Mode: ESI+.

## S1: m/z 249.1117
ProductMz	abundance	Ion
249.112	1.00	C14H17O4+ precursor
159.081	0.31	C11H11O+
187.075	0.21	C12H11O2+
131.085	0.20	C10H11+
189.090	0.16	C12H13O2+
204.079	0.12	C12H12O3+•
161.096	0.12	C11H13O+
129.070	0.11	C10H9+
231.102	0.08	C14H15O3+
157.065	0.07	C11H9O+
147.044	0.04	C9H7O2+
221.118	0.04	C13H17O3+
151.039	0.03	C8H7O3+
145.065	0.03	C10H9O+
191.071	0.03	C11H11O3+
91.054	0.03	C7H7+
128.062	0.03
231.081	0.03
143.085	0.03	C11H11+
199.074	0.02	C13H11O2+
171.081	0.02	C12H11O+
171.043	0.02
206.094	0.02
105.070	0.02	C8H9+
66.959	0.02
62.965	0.02
54.995	0.01
ID: Composition C14H17O4+; not identified further. Estimated probability 1.00. It comes off at 151 s.

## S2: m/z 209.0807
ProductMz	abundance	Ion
177.055	1.00	C10H9O3+
209.080	0.61	C11H13O4+ precursor
149.060	0.44	C9H9O2+
121.065	0.35	C8H9O+
139.039	0.26
159.044	0.20	C10H7O2+
131.049	0.19	C9H7O+
149.096	0.15
55.018	0.13	C3H3O+
107.049	0.13	C7H7O+
145.101	0.11
131.086	0.11	C10H11+
103.054	0.10	C8H7+
151.076	0.06	C9H11O2+
125.060	0.05	C7H9O2+
163.112	0.05
191.070	0.05
153.054	0.05	C8H9O3+
191.107	0.05
181.050	0.05	C9H9O4+
91.054	0.05	C7H7+
165.039	0.05
163.039	0.05	C9H7O3+
93.070	0.04	C7H9+
135.044	0.04	C8H7O2+
121.101	0.04
181.086	0.04	C10H13O3+
165.019	0.04
ID: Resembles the [M+H-H2O]+ spectrum of Sinapyl alcohol (COc1cc(C=CCO)cc(OC)c1O, m/z 193.0859); the precursor differs by +O. That gives C11H13O4+. The link is tentative. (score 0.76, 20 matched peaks). It comes off at 151 s.

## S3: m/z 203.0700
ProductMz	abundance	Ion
203.070	1.00	C12H11O3+ precursor
175.075	0.52	C11H11O2+
172.052	0.14	C11H8O2+•
161.060	0.10	C10H9O2+
189.049	0.08
160.052	0.08	C10H8O2+•
188.047	0.07	C11H8O3+•
180.044	0.07
143.049	0.04	C10H7O+
171.043	0.04	C11H7O2+
147.080	0.03	C10H11O+
147.044	0.03	C9H7O2+
145.065	0.03	C10H9O+
119.085	0.03	C9H11+
91.054	0.03	C7H7+
174.026	0.02
115.054	0.02	C9H7+
176.079	0.01
185.060	0.01
132.057	0.01
160.029	0.01
117.070	0.01
165.020	0.01
131.049	0.01
175.039	0.01
55.018	0.01
56.965	0.01
143.135	0.01
ID: Composition C12H11O3+; not identified further. Estimated probability 0.99. It comes off at 153 s.

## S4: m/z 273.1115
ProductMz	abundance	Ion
149.060	1.00	C9H9O2+
213.091	0.81	C14H13O2+
241.086	0.77	C15H13O3+
181.065	0.75	C13H9O+
273.111	0.38	C16H17O4+ precursor
151.075	0.36	C9H11O2+
121.065	0.34	C8H9O+
153.070	0.31	C12H9+
209.060	0.24	C14H9O2+
195.080	0.16	C14H11O+
123.044	0.15	C7H7O2+
137.060	0.12	C8H9O2+
153.018	0.10
147.044	0.10	C9H7O2+
167.085	0.10	C13H11+
163.039	0.10	C9H7O3+
171.029	0.05
163.075	0.05	C10H11O2+
182.070	0.05
198.067	0.04
242.092	0.04
125.060	0.04	C7H9O2+
214.095	0.04
119.049	0.04
245.080	0.03
223.076	0.03	C15H11O2+
107.049	0.03	C7H7O+
95.049	0.03	C6H7O+
ID: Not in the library, but it fragments like Rhapontigenin (COc1ccc(C=Cc2cc(O)cc(O)c2)cc1O) offset by +14.0157 = +CH2. So [M+H]+ of C16H16O4. Most simply one more CH2 (methylated form or homolog), position undetermined. The formula is firmer than the structure. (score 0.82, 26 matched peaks). It comes off at 155 s.

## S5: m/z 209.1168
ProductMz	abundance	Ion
209.117	1.00	C12H17O3+ precursor
149.096	0.88	C10H13O+
191.107	0.63	C12H15O2+
131.085	0.49	C10H11+
163.112	0.38	C11H15O+
145.101	0.37	C11H13+
177.055	0.26
121.065	0.23	C8H9O+
121.101	0.18	C9H13+
107.086	0.16	C8H11+
165.091	0.16	C10H13O2+
149.059	0.15	C9H9O2+
79.054	0.14	C6H7+
93.070	0.13	C7H9+
107.049	0.13	C7H7O+
105.070	0.10	C8H9+
159.044	0.10
125.060	0.10	C7H9O2+
71.049	0.10	C4H7O+
55.018	0.09	C3H3O+
91.054	0.09	C7H7+
119.085	0.08	C9H11+
167.106	0.08	C10H15O2+
69.070	0.08	C5H9+
103.054	0.08	C8H7+
173.096	0.08	C12H13O+
163.075	0.07	C10H11O2+
153.055	0.07	C8H9O3+
ID: Composition C12H17O3+; not identified further. Estimated probability 1.00. It comes off at 155 s.

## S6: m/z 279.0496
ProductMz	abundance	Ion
279.050	1.00	C13H11O7+ precursor
151.039	0.76	C8H7O3+
139.039	0.49	C7H7O3+
147.044	0.37	C9H7O2+
129.018	0.35	C5H5O4+
141.018	0.18	C6H5O4+
204.044	0.14
261.040	0.07
183.029	0.07	C8H7O5+
165.055	0.06	C9H9O3+
191.034	0.06	C10H7O4+
163.039	0.06	C9H7O3+
264.078	0.05
237.040	0.05	C11H9O6+
124.087	0.05
177.055	0.04	C10H9O3+
250.097	0.04
233.042	0.03
251.106	0.03
74.972	0.03
71.898	0.03
52.920	0.02
ID: Composition C13H11O7+; not identified further. Estimated probability 0.97. It comes off at 157 s.

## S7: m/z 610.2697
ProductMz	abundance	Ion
85.028	1.00	C4H5O2+
129.055	0.49	C6H9O3+
71.049	0.30	C4H7O+
287.054	0.16	C15H11O6+
147.065	0.11	C6H11O4+
127.039	0.09	C6H7O3+
145.050	0.09	C6H9O4+
296.036	0.05
603.214	0.05
83.049	0.05	C5H7O+
175.037	0.05
248.182	0.04
94.894	0.04
365.829	0.04
50.937	0.04
107.997	0.04
156.918	0.04
ID: C26H44NO15+; most likely C26H40O15 as [M+NH4]+. No structure assigned. Estimated probability 0.94. It comes off at 158 s.

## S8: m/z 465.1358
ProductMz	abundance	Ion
465.136	1.00	C20H26NaO11+ precursor
107.049	0.21	C7H7O+
405.115	0.19	C18H22NaO9+
179.031	0.18	C7H8NaO4+
447.127	0.10	C20H24NaO10+
85.028	0.10	C4H5O2+
147.044	0.09	C9H7O2+
153.018	0.05	C7H5O4+
129.054	0.03	C6H9O3+
135.042	0.03	C6H8NaO2+
185.042	0.03	C6H10NaO5+
71.049	0.03	C4H7O+
ID: Tentative composition C20H26NaO11+. Estimated probability 0.76. It comes off at 159 s.

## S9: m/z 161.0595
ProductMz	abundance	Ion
105.070	1.00	C8H9+
133.065	0.54	C9H9O+
161.060	0.28	C10H9O2+ precursor
115.054	0.16	C9H7+
103.054	0.10	C8H7+
91.054	0.10	C7H7+
79.054	0.09	C6H7+
118.041	0.04
146.036	0.04
147.044	0.04
55.018	0.03
130.041	0.03
143.060	0.03
106.073	0.02
131.049	0.02
134.068	0.02
97.028	0.01
ID: Composition C10H9O2+; not identified further. Estimated probability 1.00. It comes off at 159 s.

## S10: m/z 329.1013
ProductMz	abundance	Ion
162.067	1.00	C10H10O2+•
329.101	0.85	C18H17O6+ precursor
297.075	0.61	C17H13O5+
163.039	0.35	C9H7O3+
137.060	0.29	C8H9O2+
161.060	0.29	C10H9O2+
177.055	0.25	C10H9O3+
311.091	0.23	C18H15O5+
299.091	0.16	C17H15O5+
165.055	0.13	C9H9O3+
135.044	0.12	C8H7O2+
147.044	0.11	C9H7O2+
130.041	0.10	C9H6O+•
315.086	0.09	C17H15O6+
191.033	0.09	C10H7O4+
133.065	0.07	C9H9O+
205.049	0.07	C11H9O4+
279.064	0.06
240.077	0.05
209.008	0.05	C9H5O6+
251.069	0.05	C16H11O3+
211.074	0.04	C14H11O2+
253.085	0.04	C16H13O3+
298.078	0.04
269.080	0.04
131.049	0.04
193.049	0.04
221.059	0.04
ID: Composition C18H17O6+; not identified further. Estimated probability 1.00. It comes off at 160 s.

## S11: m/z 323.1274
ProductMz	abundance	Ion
161.060	1.00	C10H9O2+
291.101	0.88	C19H15O3+
323.128	0.76	C20H19O4+ precursor
259.076	0.29	C18H11O2+
231.080	0.28	C17H11O+
137.060	0.28	C8H9O2+
263.107	0.27	C18H15O2+
199.075	0.21	C13H11O2+
260.083	0.15	C18H12O2+•
292.106	0.14
203.085	0.11	C16H11+
276.077	0.11
147.044	0.09	C9H7O2+
133.065	0.09	C9H9O+
105.070	0.08	C8H9+
248.083	0.07
308.104	0.04
232.086	0.04
163.039	0.03
177.057	0.03
291.068	0.03
295.130	0.02
224.061	0.02
91.054	0.02
88.094	0.02
138.063	0.02
107.049	0.02
ID: Composition C20H19O4+; not identified further. Estimated probability 1.00. It comes off at 160 s.

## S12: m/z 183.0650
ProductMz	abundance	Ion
123.044	1.00	C7H7O2+
95.049	0.70	C6H7O+
155.070	0.30	C8H11O3+
140.047	0.26	C7H8O3+•
183.065	0.11	C9H11O4+ precursor
53.039	0.07	C4H5+
167.070	0.03
67.054	0.02	C5H7+
168.074	0.02
55.018	0.02	C3H3O+
165.930	0.01
159.155	0.01
179.177	0.01
75.058	0.01
ID: Neutral formula C9H10O4 ([M+H]+); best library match Syringaldehyde, SMILES COc1cc(C=O)cc(OC)c1O. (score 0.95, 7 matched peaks). It comes off at 161 s.

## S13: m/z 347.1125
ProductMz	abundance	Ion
137.060	1.00	C8H9O2+
149.060	0.55	C9H9O2+
299.092	0.46	C17H15O5+
193.050	0.43	C10H9O4+
147.044	0.24	C9H7O2+
123.044	0.13	C7H7O2+
150.067	0.12	C9H10O2+•
119.049	0.12	C8H7O+
329.101	0.11	C18H17O6+
297.075	0.11	C17H13O5+
121.065	0.10	C8H9O+
151.039	0.08	C8H7O3+
138.062	0.08
347.112	0.07	C18H19O7+ precursor
241.088	0.07
135.044	0.06	C8H7O2+
161.060	0.06	C10H9O2+
181.050	0.06	C9H9O4+
151.074	0.06
151.110	0.06
103.858	0.05
107.997	0.05
ID: Composition C18H19O7+; not identified further. Estimated probability 1.00. It comes off at 161 s.
Ranked candidates: guaiacylglycerol-beta-vanillic acid ether, COc1cc(C(O)C(CO)Oc2ccc(C(=O)O)cc2OC)ccc1O as [M+H-H2O]+: 0.27 | COc1cc(C2Oc3cc(C=O)cc(OC)c3OC2CO)ccc1O as [M+H]+: 0.05 | COc1cc(C2Oc3c(OC)cc(C(=O)O)cc3C2CO)ccc1O as [M+H]+: 0.05 | not listed: 0.63

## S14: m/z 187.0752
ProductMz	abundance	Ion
187.075	1.00	C12H11O2+ precursor
159.080	0.42	C11H11O+
172.052	0.10	C11H8O2+•
144.057	0.08	C10H8O+•
131.086	0.05	C10H11+
129.070	0.05	C10H9+
131.049	0.04	C9H7O+
156.057	0.04
91.054	0.03	C7H7+
128.062	0.02
160.084	0.02
88.022	0.01
145.063	0.01
103.054	0.01
147.044	0.01
116.062	0.01
159.044	0.01
169.064	0.01
177.054	0.01
147.081	0.01
141.069	0.01
155.049	0.01
131.094	0.01
109.068	0.01
ID: Composition C12H11O2+; not identified further. Estimated probability 1.00. It comes off at 163 s.

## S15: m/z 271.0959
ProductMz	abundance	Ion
271.096	1.00	C16H15O4+ precursor
165.070	0.55	C13H9+
183.081	0.55	C13H11O+
211.075	0.54	C14H11O2+
193.064	0.27	C14H9O+
221.059	0.23	C15H9O2+
153.070	0.23	C12H9+
149.023	0.19	C8H5O3+
215.071	0.17	C13H11O3+
119.049	0.16	C8H7O+
155.086	0.13	C12H11+
229.049	0.07	C13H9O4+
181.065	0.07	C13H9O+
239.070	0.07	C15H11O3+
91.054	0.06	C7H7+
197.060	0.06	C13H9O2+
212.082	0.06
225.055	0.05	C14H9O3+
243.102	0.05	C15H15O3+
243.065	0.05	C14H11O4+
210.067	0.05
83.049	0.04	C5H7O+
201.056	0.04
107.049	0.04	C7H7O+
225.092	0.04	C15H13O2+
207.045	0.04
111.008	0.04	C5H3O3+
91.912	0.03
ID: C16H15O4+; most likely C16H14O4 as [M+H]+. No structure assigned. Estimated probability 0.90. It comes off at 164 s.
Ranked candidates for C16H14O4 [M+H]+: COc1cc(C=Cc2ccc(O)c(C=O)c2)ccc1O: 0.12 | COc1cc(C=Cc2ccc(O)cc2)cc(C=O)c1O (in silico): 0.05 | not listed: 0.83

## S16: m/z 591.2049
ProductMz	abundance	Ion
232.071	1.00	C11H13NaO4+•
591.203	0.53	C27H36NaO13+ precursor
351.106	0.35	C15H20NaO8+
365.121	0.29	C16H22NaO8+
175.037	0.26	C8H8NaO3+
131.050	0.22	C9H7O+
219.063	0.22	C10H12NaO4+
429.152	0.11	C21H26NaO8+
139.039	0.09	C7H7O3+
91.911	0.08
386.777	0.06
185.058	0.06	C10H10NaO2+
130.984	0.06
196.904	0.05
ID: C27H36NaO13+; most likely C27H36O13 as [M+Na]+. No structure assigned. Estimated probability 0.97. It comes off at 166 s.
Ranked candidates for C27H36O13 [M+Na]+: Citrusin B, COc1cc(C(O)C(CO)Oc2c(OC)cc(C=CCO)cc2OC)ccc1OC1OC(CO)C(O)C(O)C1O: 0.50 | Guaiacylglycerol beta-sinapyl ether 7-O-glucoside, COc1cc(C(OC2OC(CO)C(O)C(O)C2O)C(CO)Oc2c(OC)cc(C=CCO)cc2OC)ccc1O: 0.04 | not listed: 0.46

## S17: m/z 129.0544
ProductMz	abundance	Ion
71.049	1.00	C4H7O+
85.028	0.87	C4H5O2+
83.049	0.49	C5H7O+
55.935	0.41
57.034	0.36	C3H5O+
55.055	0.16	C4H7+
88.968	0.10
97.008	0.10
111.044	0.05	C6H7O2+
70.958	0.04
91.911	0.04
88.952	0.03
70.942	0.03
84.081	0.03
102.046	0.03
69.034	0.03
55.018	0.02
ID: Composition C6H9O3+; not identified further. Estimated probability 1.00. It comes off at 166 s.

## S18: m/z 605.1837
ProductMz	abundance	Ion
205.047	1.00	C9H10NaO4+
605.186	0.76	C27H34NaO14+ precursor
267.083	0.35	C11H16NaO6+
361.089	0.12	C16H18NaO8+
535.302	0.09
375.710	0.08
347.127	0.08
280.335	0.07
74.951	0.06
54.048	0.05
ID: C27H34NaO14+; most likely C27H34O14 as [M+Na]+. No structure assigned. Estimated probability 0.95. It comes off at 167 s.

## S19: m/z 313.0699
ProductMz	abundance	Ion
251.070	1.00	C16H11O3+
295.060	0.55	C17H11O5+
223.075	0.50	C15H11O2+
269.080	0.45	C16H13O4+
233.059	0.26	C16H9O2+
205.065	0.20	C15H9O+
160.052	0.19	C10H8O2+•
249.055	0.14	C16H9O3+
277.049	0.13	C17H9O4+
181.065	0.09	C13H9O+
313.070	0.07	C17H13O6+ precursor
195.080	0.06	C14H11O+
161.059	0.06	C10H9O2+
234.067	0.06
252.073	0.05
221.059	0.04	C15H9O2+
109.029	0.04
123.044	0.02
296.064	0.02
267.065	0.02	C16H11O4+
270.084	0.02
159.044	0.02	C10H7O2+
151.039	0.02
131.049	0.02	C9H7O+
224.080	0.02
237.054	0.01
137.060	0.01
111.981	0.01
ID: Tentative: 4-(3,4-dihydroxyphenyl)-6,7-dihydroxynaphthalene-2-carboxylic acid (C17H12O6, [M+H]+), c1(O)cc2c(-c3ccc(O)c(O)c3)cc(C(=O)O)cc2cc1O, or a close isomer. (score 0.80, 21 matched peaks). It comes off at 168 s.

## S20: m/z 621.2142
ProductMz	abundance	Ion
232.070	1.00	C11H13NaO4+•
205.047	0.64	C9H10NaO4+
381.115	0.55	C16H22NaO9+
621.213	0.33	C28H38NaO14+ precursor
395.130	0.30	C17H24NaO9+
459.163	0.27	C22H28NaO9+
249.073	0.17	C11H14NaO5+
153.018	0.07	C7H5O4+
232.092	0.05
217.046	0.05
185.042	0.05	C6H10NaO5+
308.701	0.04
233.078	0.04	C11H14NaO4+
176.045	0.04
273.008	0.04	C6H9O12+
332.336	0.04
328.269	0.04
58.902	0.03
ID: C28H38NaO14+; most likely C28H38O14 as [M+Na]+. No structure assigned. Class: Lignan glycosides. Estimated probability 0.96. It comes off at 169 s.
Ranked candidates for C28H38O14 [M+Na]+: COc1cc(C=CCO)cc(OC)c1OC(CO)C(O)c1cc(OC)c(OC2OC(CO)C(O)C(O)C2O)c(OC)c1: 0.44 | COc1cc(C(O)C(COC2OC(CO)C(O)C(O)C2O)Oc2c(OC)cc(CC=CO)cc2OC)cc(OC)c1O: 0.04 | COc1cc(OC(CO)C(O)c2cc(OC)c(OC3OC(CO)C(O)C(O)C3O)c(OC)c2)c(OC)cc1C=CCO: 0.04 | not listed: 0.48

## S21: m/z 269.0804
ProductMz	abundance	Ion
251.070	1.00	C16H11O3+
269.081	0.72	C16H13O4+ precursor
223.076	0.55	C15H11O2+
160.051	0.21	C10H8O2+•
233.060	0.20	C16H9O2+
205.065	0.18	C15H9O+
181.065	0.07	C13H9O+
205.084	0.04
241.090	0.04
234.068	0.04
ID: Composition C16H13O4+; not identified further. Estimated probability 1.00. May be an in-source fragment of S19. It comes off at 170 s.

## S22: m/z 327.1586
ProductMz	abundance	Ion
137.059	1.00	C8H9O2+
163.076	0.62	C10H11O2+
133.065	0.39	C9H9O+
151.039	0.34	C8H7O3+
131.049	0.27	C9H7O+
123.044	0.22	C7H7O2+
175.076	0.20	C11H11O2+
161.060	0.18	C10H9O2+
295.097	0.16
151.075	0.09	C9H11O2+
309.113	0.08
295.130	0.08
163.038	0.07	C9H7O3+
294.088	0.06
175.038	0.06	C10H7O3+
135.080	0.06	C9H11O+
162.028	0.06
147.045	0.05	C9H7O2+
165.044	0.05
277.145	0.05
281.082	0.05
215.140	0.05
103.054	0.05	C8H7+
163.886	0.04
143.895	0.04
ID: Composition C20H23O4+; not identified further. Estimated probability 0.99. It comes off at 172 s.

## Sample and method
Organism: Mus musculus
Mass spectrometer: Q Exactive
Sample metadata: social defeat: SD; method: C18 reverse phase, positive mode, Q Exactive; material: feces; latitude and longitude as deposited: 40.10 N, 107.25 W; treatment: heat-killed Mycobacterium vaccae immunization (vs vehicle); strain: C57BL/6N; setting: chronic disruption of rhythms; time: day -1
Title: ONR Primary - Stool
Accession: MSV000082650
